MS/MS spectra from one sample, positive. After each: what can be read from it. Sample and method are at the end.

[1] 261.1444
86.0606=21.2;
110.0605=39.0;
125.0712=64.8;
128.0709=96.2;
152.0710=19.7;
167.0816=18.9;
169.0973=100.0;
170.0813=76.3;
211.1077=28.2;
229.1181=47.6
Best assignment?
Ion C11H21N2O5+, likely [M+H]+ of C11H20N2O5; structure open. (p = 0.98). Elutes at 1.2 min.
Peak assignments: 86.0606 C4H8NO+; 110.0605 C6H8NO+; 125.0712 C6H9N2O+; 128.0709 C6H10NO2+; 152.0710 C8H10NO2+; 167.0816 C8H11N2O2+; 169.0973 C8H13N2O2+; 170.0813 C8H12NO3+; 211.1077 C10H15N2O3+; 229.1181 C10H17N2O4+

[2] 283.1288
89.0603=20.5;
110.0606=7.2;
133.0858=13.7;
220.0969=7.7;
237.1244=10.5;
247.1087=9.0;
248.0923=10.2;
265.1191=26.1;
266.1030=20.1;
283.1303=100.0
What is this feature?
The ion is C13H19N2O5+. (p = 0.99). Elutes at 1.6 min.
Peak assignments: 89.0603 C4H9O2+; 110.0606 C6H8NO+; 133.0858 C6H13O3+; 220.0969 C12H14NO3+; 237.1244 C12H17N2O3+; 247.1087 C13H15N2O3+; 248.0923 C13H14NO4+; 265.1191 C13H17N2O4+; 266.1030 C13H16NO5+; 283.1303 precursor

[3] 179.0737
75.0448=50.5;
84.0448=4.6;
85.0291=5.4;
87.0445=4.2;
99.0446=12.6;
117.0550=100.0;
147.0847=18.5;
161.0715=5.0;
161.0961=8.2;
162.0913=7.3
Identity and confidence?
Ion C7H15O3S+, likely [M]+ of C7H15O3S; structure open. (p = 0.82). Elutes at 0.6 min.
Peak assignments: 75.0448 C3H7O2+; 85.0291 C4H5O2+; 87.0445 C4H7O2+; 99.0446 C5H7O2+; 117.0550 C5H9O3+
Possible structures for C7H15O3S [M]+ (probability): (4-carboxy-3-hydroxybutyl)-dimethylsulfanium, C[S+](C)CCC(O)CC(=O)O, p=0.40; COC(=O)C(O)CC[S+](C)C (in silico), p=0.03; not listed, p=0.57

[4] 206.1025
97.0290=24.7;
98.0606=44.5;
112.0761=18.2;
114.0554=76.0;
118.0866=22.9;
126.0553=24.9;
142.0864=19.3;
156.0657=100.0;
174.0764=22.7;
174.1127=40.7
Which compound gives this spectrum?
The ion is C8H16NO5+. (p = 1.00). Elutes at 1.0 min.
Peak assignments: 97.0290 C5H5O2+; 98.0606 C5H8NO+; 112.0761 C6H10NO+; 114.0554 C5H8NO2+; 118.0866 C5H12NO2+; 126.0553 C6H8NO2+; 142.0864 C7H12NO2+; 156.0657 C7H10NO3+; 174.0764 C7H12NO4+

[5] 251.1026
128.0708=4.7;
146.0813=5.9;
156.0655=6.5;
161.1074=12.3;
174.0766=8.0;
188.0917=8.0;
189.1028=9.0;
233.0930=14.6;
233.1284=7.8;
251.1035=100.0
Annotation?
The ion is C12H15N2O4+. (p = 0.99). Elutes at 1.5 min.
Peak assignments: 128.0708 C6H10NO2+; 146.0813 C6H12NO3+; 156.0655 C7H10NO3+; 161.1074 C10H13N2+; 174.0766 C7H12NO4+; 189.1028 C11H13N2O+; 233.0930 C12H13N2O3+; 251.1035 precursor

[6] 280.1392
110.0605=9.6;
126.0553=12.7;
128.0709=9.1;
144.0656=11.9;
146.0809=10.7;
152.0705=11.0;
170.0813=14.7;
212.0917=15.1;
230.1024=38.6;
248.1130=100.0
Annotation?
The ion is C11H22NO7+. Class: Organooxygen compounds. (p = 1.00). Elutes at 0.9 min.
Peak assignments: 110.0605 C6H8NO+; 126.0553 C6H8NO2+; 128.0709 C6H10NO2+; 144.0656 C6H10NO3+; 146.0809 C6H12NO3+; 152.0705 C8H10NO2+; 170.0813 C8H12NO3+; 212.0917 C10H14NO4+; 230.1024 C10H16NO5+; 248.1130 C10H18NO6+

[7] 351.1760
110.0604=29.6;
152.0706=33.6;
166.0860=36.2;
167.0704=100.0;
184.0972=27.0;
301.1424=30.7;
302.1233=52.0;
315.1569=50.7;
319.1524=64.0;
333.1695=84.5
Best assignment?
The ion is C14H27N2O8+. Another ion of the same compound would help confirm this. (p = 0.94). Elutes at 0.9 min.
Peak assignments: 110.0604 C6H8NO+; 152.0706 C8H10NO2+; 166.0860 C9H12NO2+; 167.0704 C9H11O3+; 184.0972 C9H14NO3+; 315.1569 C14H23N2O6+

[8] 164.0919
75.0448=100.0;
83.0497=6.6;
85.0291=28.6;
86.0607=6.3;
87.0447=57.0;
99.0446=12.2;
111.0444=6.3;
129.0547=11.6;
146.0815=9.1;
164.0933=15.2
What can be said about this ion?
The ion is C6H14NO4+. Class: Organooxygen compounds. (p = 1.00). Elutes at 0.9 min.
Peak assignments: 75.0448 C3H7O2+; 83.0497 C5H7O+; 85.0291 C4H5O2+; 86.0607 C4H8NO+; 87.0447 C4H7O2+; 99.0446 C5H7O2+; 111.0444 C6H7O2+; 129.0547 C6H9O3+; 146.0815 C6H12NO3+; 164.0933 precursor

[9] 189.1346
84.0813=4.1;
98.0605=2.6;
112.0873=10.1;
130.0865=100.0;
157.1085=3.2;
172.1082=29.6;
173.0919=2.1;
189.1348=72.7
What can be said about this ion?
Ion C7H17N4O2+, likely [M+H]+ of C7H16N4O2; structure open. Class: Carboxylic acids and derivatives. (p = 0.97). Elutes at 0.6 min.
Peak assignments: 84.0813 C5H10N+; 112.0873 C5H10N3+; 130.0865 C6H12NO2+; 172.1082 C7H14N3O2+; 189.1348 precursor
Possible structures for C7H16N4O2 [M+H]+ (probability): Arginine methyl ester, COC(=O)C(N)CCCN=C(N)N, p=0.29; not listed, p=0.71

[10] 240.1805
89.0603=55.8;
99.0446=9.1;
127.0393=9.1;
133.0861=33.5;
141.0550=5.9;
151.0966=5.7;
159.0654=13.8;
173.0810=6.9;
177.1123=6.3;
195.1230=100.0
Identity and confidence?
Ion C10H26NO5+, likely [M+NH4]+ of C10H22O5; structure open. Class: Organooxygen compounds. (p = 0.90). Elutes at 1.7 min.
Peak assignments: 89.0603 C4H9O2+; 99.0446 C5H7O2+; 151.0966 C6H15O4+; 177.1123 C8H17O4+; 195.1230 C8H19O5+
Possible structures for C10H22O5 [M+NH4]+ (probability): 3,6,9,12-Tetraoxatetradecan-1-ol, CCOCCOCCOCCOCCO, p=0.43; not listed, p=0.57

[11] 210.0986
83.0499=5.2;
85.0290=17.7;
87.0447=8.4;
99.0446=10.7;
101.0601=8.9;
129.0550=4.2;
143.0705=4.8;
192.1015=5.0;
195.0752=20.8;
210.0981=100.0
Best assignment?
Ion C8H12N5O2+, likely [M+H]+ of C8H11N5O2; structure open. (p = 0.96). Elutes at 1.8 min.
Peak assignments: 83.0499 C5H7O+; 85.0290 C4H5O2+; 87.0447 C4H7O2+; 99.0446 C5H7O2+; 101.0601 C5H9O2+; 195.0752 C7H9N5O2+•; 210.0981 precursor

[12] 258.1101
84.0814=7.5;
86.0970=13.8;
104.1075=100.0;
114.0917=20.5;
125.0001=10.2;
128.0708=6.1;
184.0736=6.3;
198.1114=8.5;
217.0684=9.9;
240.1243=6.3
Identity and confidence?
The ion is C8H21NO6P+. (p = 1.00). Elutes at 0.6 min.
Peak assignments: 84.0814 C5H10N+; 86.0970 C5H12N+; 104.1075 C5H14NO+; 114.0917 C6H12NO+; 125.0001 C2H6O4P+; 128.0708 C6H10NO2+; 184.0736 C5H15NO4P+

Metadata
Source given for the study: environmental samples
Instrument: Q Exactive
Material: seawater dissolved organic matter
Setting: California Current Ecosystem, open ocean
Extract: solid-phase extraction, PPL cartridge
Dataset: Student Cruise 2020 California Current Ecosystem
Keywords: DOM, Ocean, CCE
